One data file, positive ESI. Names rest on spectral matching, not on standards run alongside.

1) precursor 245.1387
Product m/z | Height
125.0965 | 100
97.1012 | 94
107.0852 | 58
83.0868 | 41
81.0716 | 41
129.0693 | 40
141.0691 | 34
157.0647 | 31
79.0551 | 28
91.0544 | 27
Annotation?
The ion is C12H21O5+. Confidence 0.98. It comes off at 3.9 min.
Fragment ions: 79.0551 = C6H7+; 91.0544 = C7H7+; 97.1012 = C7H13+; 107.0852 = C8H11+; 125.0965 = C8H13O+; 129.0693 = C10H9+; 157.0647 = C11H9O+

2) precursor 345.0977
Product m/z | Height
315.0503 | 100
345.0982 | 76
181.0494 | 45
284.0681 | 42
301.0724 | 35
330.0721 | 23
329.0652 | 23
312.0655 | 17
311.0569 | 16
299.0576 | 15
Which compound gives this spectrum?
The ion is C18H17O7+. Class: Flavonoids. Confidence 1.00. It comes off at 4.8 min.
Fragment ions: 181.0494 = C9H9O4+; 284.0681 = C16H12O5+•; 301.0724 = C16H13O6+; 311.0569 = C17H11O6+; 315.0503 = C16H11O7+; 329.0652 = C17H13O7+; 345.0982 = precursor
Ranked candidates for C18H16O7 [M+H]+: Cirsilineol, COc1cc(-c2cc(=O)c3c(O)c(OC)c(OC)cc3o2)ccc1O: 0.21; Eupatorin, COc1ccc(-c2cc(=O)c3c(O)c(OC)c(OC)cc3o2)cc1O: 0.03; other: 0.76

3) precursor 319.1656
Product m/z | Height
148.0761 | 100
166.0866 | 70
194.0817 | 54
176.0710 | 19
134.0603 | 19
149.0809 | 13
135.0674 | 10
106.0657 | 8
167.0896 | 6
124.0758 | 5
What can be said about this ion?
The ion is C17H23N2O4+. Confidence 0.99. It comes off at 4.4 min.
Fragment ions: 106.0657 = C7H8N+; 124.0758 = C7H10NO+; 134.0603 = C8H8NO+; 148.0761 = C9H10NO+; 166.0866 = C9H12NO2+; 176.0710 = C10H10NO2+; 194.0817 = C10H12NO3+

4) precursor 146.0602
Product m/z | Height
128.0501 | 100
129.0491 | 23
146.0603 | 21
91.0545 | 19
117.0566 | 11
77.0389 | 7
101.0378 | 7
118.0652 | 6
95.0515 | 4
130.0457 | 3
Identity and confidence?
The ion is C9H8NO+. Possibly formed in the source. Confidence 1.00. It comes off at 3.2 min.
Fragment ions: 77.0389 = C6H5+; 91.0545 = C7H7+; 101.0378 = C8H5+; 117.0566 = C8H7N+•; 118.0652 = C8H8N+; 128.0501 = C9H6N+; 146.0603 = precursor

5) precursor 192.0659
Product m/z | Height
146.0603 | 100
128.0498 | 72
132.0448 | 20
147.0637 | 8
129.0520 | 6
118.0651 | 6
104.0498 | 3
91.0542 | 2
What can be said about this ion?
Neutral formula C10H9NO3 ([M+H]+); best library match (2-oxo-2,3-dihydro-1H-indol-3-yl)acetic acid, SMILES O=C(O)CC1C(O)=Nc2ccccc21. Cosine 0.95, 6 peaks. It comes off at 3.2 min.
Fragment ions: 91.0542 = C7H7+ benzyl/tropylium; 104.0498 = C7H6N+; 118.0651 = C8H8N+; 128.0498 = C9H6N+; 132.0448 = C8H6NO+ (piece *C1C(O)=Nc2ccccc21); 146.0603 = C9H8NO+

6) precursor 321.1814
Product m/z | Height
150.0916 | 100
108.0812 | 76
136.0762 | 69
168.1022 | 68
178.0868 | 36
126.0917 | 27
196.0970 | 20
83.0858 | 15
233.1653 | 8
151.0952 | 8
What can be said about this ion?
The ion is C17H25N2O4+. Confidence 1.00. It comes off at 4.5 min.
Fragment ions: 83.0858 = C6H11+; 108.0812 = C7H10N+; 126.0917 = C7H12NO+; 136.0762 = C8H10NO+; 150.0916 = C9H12NO+; 168.1022 = C9H14NO2+; 178.0868 = C10H12NO2+; 196.0970 = C10H14NO3+; 233.1653 = C14H21N2O+

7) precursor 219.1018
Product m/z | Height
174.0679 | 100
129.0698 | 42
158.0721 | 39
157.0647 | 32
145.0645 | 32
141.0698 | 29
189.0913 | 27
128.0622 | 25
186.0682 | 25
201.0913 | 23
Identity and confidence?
The ion is C13H15O3+. Confidence 1.00. It comes off at 4.0 min.
Fragment ions: 128.0622 = C10H8+•; 129.0698 = C10H9+; 141.0698 = C11H9+; 145.0645 = C10H9O+; 157.0647 = C11H9O+; 158.0721 = C11H10O+•; 174.0679 = C11H10O2+•; 186.0682 = C12H10O2+•; 189.0913 = C12H13O2+; 201.0913 = C13H13O2+

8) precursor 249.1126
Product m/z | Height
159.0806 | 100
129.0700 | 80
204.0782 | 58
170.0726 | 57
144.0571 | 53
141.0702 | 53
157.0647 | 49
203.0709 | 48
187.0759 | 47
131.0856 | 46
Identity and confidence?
The ion is C14H17O4+. Confidence 1.00. It comes off at 3.7 min.
Fragment ions: 129.0700 = C10H9+; 131.0856 = C10H11+; 141.0702 = C11H9+; 144.0571 = C10H8O+•; 157.0647 = C11H9O+; 159.0806 = C11H11O+; 170.0726 = C12H10O+•; 187.0759 = C12H11O2+; 203.0709 = C12H11O3+; 204.0782 = C12H12O3+•

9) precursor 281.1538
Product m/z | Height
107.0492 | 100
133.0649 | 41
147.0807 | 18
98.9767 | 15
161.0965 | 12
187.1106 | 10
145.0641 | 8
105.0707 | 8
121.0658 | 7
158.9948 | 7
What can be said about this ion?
The ion is C19H21O2+. Confidence 0.99. It comes off at 4.2 min.
Fragment ions: 105.0707 = C8H9+; 107.0492 = C7H7O+; 121.0658 = C8H9O+; 133.0649 = C9H9O+; 147.0807 = C10H11O+; 161.0965 = C11H13O+
Ranked candidates: 4-[7-(4-hydroxyphenyl)hepta-1,6-dienyl]phenol, Oc1ccc(C=CCCCC=Cc2ccc(O)cc2)cc1 as [M+H]+: 0.07; 1,7-bis(4-hydroxyphenyl)-(6E)-6-hepten-3-ol, Oc1ccc(C=CCCC(O)CCc2ccc(O)cc2)cc1 as [M+H-H2O]+: 0.05; other: 0.88

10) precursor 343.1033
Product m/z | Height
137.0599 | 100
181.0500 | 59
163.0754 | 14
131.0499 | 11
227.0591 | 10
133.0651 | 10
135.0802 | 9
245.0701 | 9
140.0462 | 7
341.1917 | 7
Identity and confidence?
The ion is C15H19O9+. Confidence 0.97. It comes off at 4.0 min.
Fragment ions: 131.0499 = C9H7O+; 133.0651 = C9H9O+; 135.0802 = C9H11O+; 137.0599 = C8H9O2+; 163.0754 = C10H11O2+; 181.0500 = C9H9O4+
Ranked candidates for C15H20O10 [M+H-H2O]+: COc1cc(C(=O)OCC2OC(O)C(O)C(O)C2O)cc(OC)c1O: 0.30; Benzoic acid + 1O, 2MeO, O-Hex, COc1cc(C(=O)OC2OC(CO)C(O)C(O)C2O)cc(OC)c1O: 0.06; other: 0.64

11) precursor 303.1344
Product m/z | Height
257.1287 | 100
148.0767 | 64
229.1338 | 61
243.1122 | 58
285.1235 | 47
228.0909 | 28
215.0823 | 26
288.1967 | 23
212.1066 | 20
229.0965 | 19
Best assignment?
Likely formula C16H18N2O4 ([M+H]+, ion C16H19N2O4+). Confidence 0.91. It comes off at 4.5 min.
Fragment ions: 148.0767 = C9H10NO+; 212.1066 = C14H14NO+; 215.0823 = C12H11N2O2+; 229.1338 = C14H17N2O+; 243.1122 = C14H15N2O2+; 257.1287 = C15H17N2O2+; 285.1235 = C16H17N2O3+

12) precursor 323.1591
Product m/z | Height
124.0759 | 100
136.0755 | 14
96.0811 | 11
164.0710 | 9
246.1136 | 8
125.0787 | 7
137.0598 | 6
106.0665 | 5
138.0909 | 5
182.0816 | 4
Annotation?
The ion is C16H23N2O5+. Confidence 0.98. It comes off at 3.5 min.
Fragment ions: 96.0811 = C6H10N+; 124.0759 = C7H10NO+; 136.0755 = C8H10NO+; 137.0598 = C8H9O2+; 138.0909 = C8H12NO+; 164.0710 = C9H10NO2+; 246.1136 = C14H16NO3+

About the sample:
Species: Homo sapiens
MS platform: maXis
Preparation in this study: C18 reversed-phase UPLC coupled to Bruker Daltonics maXis Impact QTOF mass spectrometer.
Study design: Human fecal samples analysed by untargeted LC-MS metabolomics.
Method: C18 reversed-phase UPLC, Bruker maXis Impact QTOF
Material: feces
Data set: ONR - Human- QTOF
